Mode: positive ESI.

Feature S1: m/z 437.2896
163.039 100 C9H7O3+
81.071 46 C6H9+
95.086 42 C7H11+
69.071 29 C5H9+
67.055 29 C5H7+
83.086 23 C6H11+
97.102 18 C7H13+
135.044 18 C8H7O2+
109.102 17 C8H13+
55.055 17 C4H7+
Assignment: Likely formula C25H40O6 ([M+H]+, ion C25H41O6+). Class: Fatty Acyls. (p = 0.98). Energy setting: 27.5.

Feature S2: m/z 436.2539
81.070 100 C6H9+
239.164 67 C14H23O3+ loss of C6H15NO6
67.055 63 C5H7+
221.153 63 C14H21O2+
85.029 58 C4H5O2+
69.071 56 C5H9+
95.086 48 C7H11+
119.086 46 C9H11+
105.070 39 C8H9+
123.117 39 C9H15+
Assignment: Likely formula C20H34O9 ([M+NH4]+, ion C20H38NO9+). (p = 0.98). Energy setting: 27.5.

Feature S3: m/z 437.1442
147.044 100 C9H7O2+
127.039 76 C6H7O3+
189.055 44 C11H9O3+
171.044 44 C11H7O2+
107.049 40 C7H7O+
69.034 34 C4H5O+
119.049 34 C8H7O+
293.102 29 C15H17O6+ loss of C6H8O4
239.070 27 C15H11O3+ loss of C6H14O7
257.081 27 C15H13O4+ loss of C6H12O6
Assignment: Composition C21H25O10+; not identified further. (p = 0.95). Energy setting: 27.5.

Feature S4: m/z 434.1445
319.081 100 C16H15O7+ loss of C5H9NO2
151.039 73 C8H7O3+
139.039 55 C7H7O3+
163.039 23 C9H7O3+
84.081 19 C5H10N+
70.066 11 C4H8N+
116.071 11 C5H10NO2+
135.044 9 C8H7O2+
189.055 8 C11H9O3+
181.049 8 C9H9O4+
Assignment: Composition C21H24NO9+; not identified further. (p = 0.99). Energy setting: 27.5.

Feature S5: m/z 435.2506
81.070 100 C6H9+
98.985 96 H4O4P+
67.055 93 C5H7+
95.086 87 C7H11+
155.010 56 C3H8O5P+
147.044 52 C9H7O2+
337.273 42
263.238 37 C18H31O+ loss of C3H9O6P
109.102 35 C8H13+
69.071 31 C5H9+
Assignment: Likely formula C21H39O7P ([M+H]+, ion C21H40O7P+). Class: Glycerophospholipids. (p = 0.91). Energy setting: 27.5.

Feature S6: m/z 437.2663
339.289 100 C21H39O3+ loss of H3PO4
98.985 73 H4O4P+
155.010 53 C3H8O5P+
69.071 45
67.055 42
81.071 41 C6H9+
83.086 40 C6H11+
55.055 36
95.086 29 C7H11+
97.102 20 C7H13+
Assignment: Tentative: LPA 18:1 (C21H41O7P, [M+H]+). Double-bond position and branching are not determined. Energy setting: 27.5.

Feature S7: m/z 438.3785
57.071 100 C4H9+
89.060 75
71.086 74 C5H11+
85.102 51 C6H13+
133.086 51
421.352 46 C23H49O6+ loss of NH3
239.149 41 C10H23O6+ loss of C13H29N
177.112 13
130.086 9
69.071 8 C5H9+
Assignment: Likely formula C23H48O6 ([M+NH4]+, ion C23H52NO6+). Class: Organooxygen compounds. (p = 0.98). Energy setting: 27.5.
Candidates for C23H48O6 [M+NH4]+, with the chance of each: 2-[2-[2-[2-(2-tridecoxyethoxy)ethoxy]ethoxy]ethoxy]ethanol, CCCCCCCCCCCCCOCCOCCOCCOCCOCCO: 0.30 | none of these: 0.70

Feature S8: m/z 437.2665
339.289 100 C21H39O3+ loss of H3PO4
98.985 75 H4O4P+
81.071 70 C6H9+
95.086 62 C7H11+
67.055 61 C5H7+
69.071 56 C5H9+
83.086 42 C6H11+
155.011 42 C3H8O5P+
55.055 37 C4H7+
109.101 28 C8H13+
Assignment: Likely formula C21H41O7P ([M+H]+, ion C21H42O7P+). (p = 0.96). Energy setting: 27.5.

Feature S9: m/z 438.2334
67.055 100 C5H7+
109.101 91 C8H13+
85.029 81 C4H5O2+
73.029 62 C3H5O2+
97.029 45 C5H5O2+
69.034 35 C4H5O+
145.050 22 C6H9O4+
115.039 21 C5H7O3+
133.050 20 C5H9O4+
127.039 19 C6H7O3+
Assignment: Likely formula C19H32O10 ([M+NH4]+, ion C19H36NO10+). Class: Fatty Acyls. (p = 0.98). Energy setting: 27.5.
Candidates for C19H32O10 [M+NH4]+, with the chance of each: C=CC(CCC=CC)OC1OC(COC2OCC(O)C(O)C2O)C(O)C(O)C1O (in silico): 0.13 | none of these: 0.87

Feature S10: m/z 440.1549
440.154 100 C20H26NO10+ precursor
377.123 99 C19H21O8+ loss of CH5NO2
359.112 31 C19H19O7+ loss of CH7NO3
423.128 29 C20H23O10+ loss of NH3
169.065 20 C12H9O+
331.117 18 C18H19O6+ loss of C2H7NO4
313.106 16
285.112 16 C17H17O4+ loss of C3H9NO6
271.131 15
315.123 12 C18H19O5+ loss of C2H7NO5
Assignment: Best ion formula, uncertain: C20H26NO10+. (p = 0.82). Energy setting: 27.5.

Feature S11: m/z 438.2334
67.055 100 C5H7+
109.102 90 C8H13+
69.034 47 C4H5O+
85.029 47 C4H5O2+
97.029 40 C5H5O2+
115.039 39 C5H7O3+
87.045 26 C4H7O2+
73.029 25 C3H5O2+
133.050 22 C5H9O4+
57.034 20 C3H5O+
Assignment: Likely formula C19H32O10 ([M+NH4]+, ion C19H36NO10+). (p = 0.98). Energy setting: 27.5.
Candidates for C19H32O10 [M+NH4]+, with the chance of each: C=CC(CCC=CC)OC1OC(COC2OCC(O)C(O)C2O)C(O)C(O)C1O (in silico): 0.13 | none of these: 0.87

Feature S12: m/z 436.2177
135.117 100 C10H15+
85.029 98 C4H5O2+
57.071 84 C4H9+
107.086 71 C8H11+
171.138 59 C10H19O2+
93.070 57 C7H9+
127.039 48 C6H7O3+
105.019 40 C3H5O4+
109.102 39 C8H13+
97.029 39 C5H5O2+
Assignment: Likely formula C19H30O10 ([M+NH4]+, ion C19H34NO10+). (p = 0.97). Energy setting: 27.5.
Candidates for C19H30O10 [M+NH4]+, with the chance of each: CC(C)C1=C(OC2OC(COC(=O)CC(=O)O)C(O)C(O)C2O)CC(C)(O)CC1: 0.08 | CC(C)C1=CC(OC2OC(COC(=O)CC(=O)O)C(O)C(O)C2O)C(C)(O)CC1: 0.07 | none of these: 0.85

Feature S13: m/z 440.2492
225.149 100 C13H21O3+
70.066 52
109.101 43 C8H13+
127.112 36 C8H15O+
207.139 34 C13H19O2+
243.160 33 C13H23O4+ loss of C6H15NO6
99.045 27 C5H7O2+
165.128 26 C11H17O+
81.071 25 C6H9+
85.029 25 C4H5O2+
Assignment: Composition C19H38NO10+; not identified further. (p = 0.99). Energy setting: 27.5.

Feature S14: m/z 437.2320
241.049 100 C14H9O4+ loss of C13H24O
437.232 92 C27H33O5+ precursor
269.044 85 C15H9O5+ loss of C12H24
251.033 58
225.054 44 C14H9O3+
279.065 43 C17H11O4+ loss of C10H22O
179.049 40 C13H7O+
55.055 38 C4H7+
267.064 36
419.220 35
Assignment: Composition C27H33O5+; not identified further. (p = 0.93). Energy setting: 27.5.

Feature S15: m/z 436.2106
69.071 100 C5H9+
162.022 57 C5H8NO3S+
130.050 46 C5H8NO3+
84.045 45 C4H6NO+
290.141 41
116.017 29 C4H6NOS+
87.027 28 C4H7S+
272.131 22 C13H22NO3S+ loss of C5H12N2O4
161.099 19 C8H17OS+
307.169 18 C13H27N2O4S+ loss of C5H7NO3
Assignment: Likely formula C18H33N3O7S ([M+H]+, ion C18H34N3O7S+). Class: Carboxylic acids and derivatives. (p = 0.95). Energy setting: 27.5.

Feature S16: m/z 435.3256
435.327 100 C30H43O2+ precursor
93.070 75 C7H9+
105.070 72 C8H9+
57.071 63 C4H9+
81.070 60 C6H9+
119.086 53 C9H11+
67.055 44 C5H7+
79.055 43 C6H7+
131.085 38 C10H11+
109.101 36 C8H13+
Assignment: Composition C30H43O2+; not identified further. (p = 0.95). Energy setting: 27.5.

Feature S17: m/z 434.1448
151.039 100 C8H7O3+
319.081 75 C16H15O7+ loss of C5H9NO2
139.039 47 C7H7O3+
116.071 41 C5H10NO2+
70.066 30 C4H8N+
163.039 17 C9H7O3+
123.044 8 C7H7O2+
135.044 8 C8H7O2+
189.055 6 C11H9O3+
169.050 6 C8H9O4+
Assignment: Likely formula C21H23NO9 ([M+H]+, ion C21H24NO9+). Class: Flavonoids. (p = 0.94). Energy setting: 27.5.
Candidates for C21H23NO9 [M+H]+, with the chance of each: O=C(O)C1CCCN1Cc1c(O)cc(O)c2c1OC(c1cc(O)c(O)c(O)c1)C(O)C2 (in silico): 0.15 | none of these: 0.85

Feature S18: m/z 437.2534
81.070 100 C6H9+
67.055 87 C5H7+
95.086 76 C7H11+
93.070 41 C7H9+
95.013 40 C5H3O2+
261.221 33 C18H29O+ loss of C6H8O6
109.102 33 C8H13+
121.101 24 C9H13+
79.055 23 C6H7+
107.086 22 C8H11+
Assignment: Composition C24H37O7+; not identified further. (p = 0.95). Energy setting: 27.5.

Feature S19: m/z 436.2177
153.127 100 C10H17O+
135.117 25 C10H15+
81.070 24 C6H9+
93.070 20 C7H9+
71.050 15 C4H7O+
107.086 14 C8H11+
85.029 11 C4H5O2+
67.055 8 C5H7+
109.102 8 C8H13+
105.019 8 C3H5O4+
Assignment: Likely formula C19H30O10 ([M+NH4]+, ion C19H34NO10+). (p = 0.99). Energy setting: 27.5.

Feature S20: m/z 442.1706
442.171 100 C20H28NO10+ precursor
309.061 63 C14H13O8+ loss of C6H15NO2
107.050 27 C7H7O+
425.144 26 C20H25O10+ loss of NH3
57.071 17 C4H9+
161.060 11 C10H9O2+
350.136 11 C18H22O7+•
203.071 10 C12H11O3+
333.133 9 C18H21O6+ loss of C2H7NO4
151.039 9 C8H7O3+
Assignment: Best ion formula, uncertain: C20H28NO10+. (p = 0.81). Energy setting: 27.5.

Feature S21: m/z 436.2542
239.164 100 C14H23O3+ loss of C6H15NO6
81.070 97 C6H9+
67.055 72 C5H7+
221.154 66 C14H21O2+
123.117 47 C9H15+
119.086 47 C9H11+
69.071 46 C5H9+
71.050 42 C4H7O+
175.148 41 C13H19+
161.132 40 C12H17+
Assignment: Likely formula C20H34O9 ([M+NH4]+, ion C20H38NO9+). (p = 0.97). Energy setting: 27.5.

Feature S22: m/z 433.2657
86.097 100 C5H12N+
173.129 28 C8H17N2O2+
201.123 16 C9H17N2O3+
233.150 15 C10H21N2O4+
60.045 9 C2H6NO+
69.071 8 C5H9+
87.056 4 C3H7N2O+
128.107 4
127.039 4
Assignment: Likely formula C19H36N4O7 ([M+H]+, ion C19H37N4O7+). (p = 0.97). Energy setting: 27.5.

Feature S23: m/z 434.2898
147.044 100 C9H7O2+
95.086 32 C7H11+
135.117 31 C10H15+
67.055 30 C5H7+
81.070 30 C6H9+
121.101 29 C9H13+
119.049 26 C8H7O+
235.205 19 C16H27O+ loss of C9H13NO4
93.070 15 C7H9+
165.054 14 C9H9O3+
Assignment: Composition C25H40NO5+; not identified further. (p = 1.00). Energy setting: 27.5.

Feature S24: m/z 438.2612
297.242 100 C18H33O3+ loss of C2H8NO4P
69.070 30 C5H9+
83.086 25 C6H11+
55.055 19 C4H7+
81.070 19 C6H9+
95.086 16 C7H11+
57.034 15 C3H5O+
97.102 12 C7H13+
67.055 11 C5H7+
57.071 10 C4H9+
Assignment: Lipid: LPE 15:1 (C20H40NO7P, [M+H]+). Energy setting: 27.5.

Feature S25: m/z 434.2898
147.044 100 C9H7O2+
95.086 31 C7H11+
67.055 27 C5H7+
121.101 27 C9H13+
135.117 26 C10H15+
119.049 25 C8H7O+
81.070 25 C6H9+
235.205 19 C16H27O+ loss of C9H13NO4
165.055 16 C9H9O3+
93.070 12 C7H9+
Assignment: Composition C25H40NO5+; not identified further. (p = 1.00). Energy setting: 27.5.

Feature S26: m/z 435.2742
147.044 100 C9H7O2+
119.049 29 C8H7O+
81.071 24 C6H9+
91.055 20 C7H7+
95.086 20 C7H11+
67.055 19 C5H7+
165.055 19 C9H9O3+
69.071 17 C5H9+
55.055 14 C4H7+
97.102 14 C7H13+
Assignment: Likely formula C25H38O6 ([M+H]+, ion C25H39O6+). (p = 0.97). Energy setting: 27.5.

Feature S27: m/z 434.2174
107.049 100 C7H7O+
434.217 63 C23H32NO7+ precursor
133.065 25 C9H9O+
149.060 17 C9H9O2+
227.106 14 C15H15O2+
151.076 13 C9H11O2+
85.029 12 C4H5O2+
105.070 11 C8H9+
127.039 7 C6H7O3+
69.034 6 C4H5O+
Assignment: Composition C23H32NO7+; not identified further. (p = 0.93). Energy setting: 27.5.

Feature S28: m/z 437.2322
269.044 100 C15H9O5+ loss of C12H24
241.049 99 C14H9O4+ loss of C13H24O
437.233 66 C27H33O5+ precursor
279.065 39 C17H11O4+ loss of C10H22O
267.065 36 C16H11O4+ loss of C11H22O
179.049 36 C13H7O+
251.034 34
419.221 33 C27H31O4+ loss of H2O
55.055 32 C4H7+
263.071 32 C17H11O3+ loss of C10H22O2
Assignment: Composition C27H33O5+; not identified further. (p = 0.93). Energy setting: 27.5.

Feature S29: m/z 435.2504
337.273 100 C21H37O3+ loss of H3PO4
67.055 83 C5H7+
81.070 79 C6H9+
98.985 72 H4O4P+
95.086 60 C7H11+
147.044 39 C9H7O2+
93.071 31 C7H9+
69.071 31 C5H9+
55.055 28 C4H7+
109.101 26 C8H13+
Assignment: Likely formula C21H39O7P ([M+H]+, ion C21H40O7P+). Class: Glycerophospholipids. (p = 0.92). Energy setting: 27.5.

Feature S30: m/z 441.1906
57.071 100 C4H9+
153.055 75 C8H9O3+
253.122 46 C17H17O2+ loss of C8H12O5
441.190 43 C25H29O7+ precursor
283.133 34 C18H19O3+ loss of C7H10O4
405.170 31 C25H25O5+ loss of 2 H2O
271.133 29 C17H19O3+ loss of C8H10O4
85.065 28 C5H9O+
423.179 25
137.060 20 C8H9O2+
Assignment: Composition C25H29O7+; not identified further. (p = 0.97). Energy setting: 27.5.

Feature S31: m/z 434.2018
131.049 100 C9H7O+
163.075 54 C10H11O2+
255.123 37 C13H19O5+ loss of C6H13NO5
103.055 28 C8H7+
181.086 25 C10H13O3+
137.060 17 C8H9O2+
166.062 17 C9H10O3+•
138.067 14 C8H10O2+•
85.029 13 C4H5O2+
123.044 13 C7H7O2+
Assignment: Composition C19H32NO10+; not identified further. (p = 0.99). Energy setting: 27.5.

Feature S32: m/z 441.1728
289.053 100 C9H14NaO9+ loss of C10H16O
441.172 100 C19H30NaO10+ precursor
245.063 10 C8H14NaO7+ loss of C11H16O3
86.097 8
203.053 7 C6H12NaO6+
397.184 7 C18H30NaO8+ loss of CO2
136.062 5
70.066 5
194.998 4
Assignment: Likely formula C19H30O10 ([M+Na]+, ion C19H30NaO10+). (p = 0.97). Energy setting: 27.5.
Candidates for C19H30O10 [M+Na]+, with the chance of each: CC(C)C1=CC(OC2OC(COC(=O)CC(=O)O)C(O)C(O)C2O)C(C)(O)CC1: 0.13 | C=CC(C)(CCC=C(C)CO)OC1OC(COC(=O)CC(=O)O)C(O)C(O)C1O (in silico): 0.03 | none of these: 0.84

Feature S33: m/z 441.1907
153.055 100 C8H9O3+
57.071 39 C4H9+
253.121 27
441.189 25 C25H29O7+ precursor
423.179 21 C25H27O6+ loss of H2O
271.134 19 C17H19O3+ loss of C8H10O4
137.060 16 C8H9O2+
323.091 15 C19H15O5+ loss of C6H14O2
85.065 15 C5H9O+
225.128 12 C16H17O+
Assignment: Composition C25H29O7+; not identified further. (p = 0.97). Energy setting: 27.5.

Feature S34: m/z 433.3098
433.311 100 C30H41O2+ precursor
191.143 76 C13H19O+
93.070 60 C7H9+
105.070 58 C8H9+
57.071 51 C4H9+
91.055 49 C7H7+
119.086 47 C9H11+
81.071 43 C6H9+
107.086 39 C8H11+
95.086 39 C7H11+
Assignment: Best ion formula, uncertain: C30H41O2+. (p = 0.57). Energy setting: 27.5.

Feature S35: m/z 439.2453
439.245 100 C25H36NaO5+ precursor
275.198 14 C16H28NaO2+ loss of C9H8O3
187.036 3 C9H8NaO3+
57.071 2 C4H9+
53.909 2
54.968 2
Assignment: Composition C25H36NaO5+; not identified further. (p = 0.90). Energy setting: 27.5.

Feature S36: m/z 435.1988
435.198 100 C21H32NaO8+ precursor
203.053 3 C6H12NaO6+
252.162 1
78.928 1
78.957 1
Assignment: Composition C21H32NaO8+; not identified further. (p = 0.93). Energy setting: 27.5.
Candidates for C21H32O8 [M+Na]+, with the chance of each: C=C(C(=O)O)C1C=C2C(C)CCC(OC3OC(CO)C(O)C(O)C3O)C2(C)CC1: 0.23 | C=C(C(=O)O)C1CCC2(C)C(=C(C)CCC2OC2OC(CO)C(O)C(O)C2O)C1: 0.04 | none of these: 0.73

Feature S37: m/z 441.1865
138.055 100 C7H8NO2+
120.081 85 C8H10N+
166.086 41 C9H12NO2+
186.076 36 C8H12NO4+
276.108 36 C11H18NO7+ loss of C9H11NO2
107.049 32 C7H7O+
168.066 28 C8H10NO3+
126.055 28 C6H8NO2+
144.066 23 C6H10NO3+
96.045 21 C5H6NO+
Assignment: Likely formula C20H28N2O9 ([M+H]+, ion C20H29N2O9+). (p = 0.97). Energy setting: 27.5.

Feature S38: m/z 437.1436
147.044 100 C9H7O2+
107.049 41 C7H7O+
119.049 32 C8H7O+
151.039 29 C8H7O3+
83.050 19 C5H7O+
91.055 14 C7H7+
257.081 13 C15H13O4+ loss of C6H12O6
97.029 12 C5H5O2+
123.044 12 C7H7O2+
69.034 8 C4H5O+
Assignment: Composition C21H25O10+; not identified further. (p = 0.98). Energy setting: 27.5.

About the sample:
Species named by the depositors: Ginkgo biloba
Acquired on: Q Exactive
Dataset: Reference metabolome of Ginkgo biloba, several tissues, redundant spectra removed
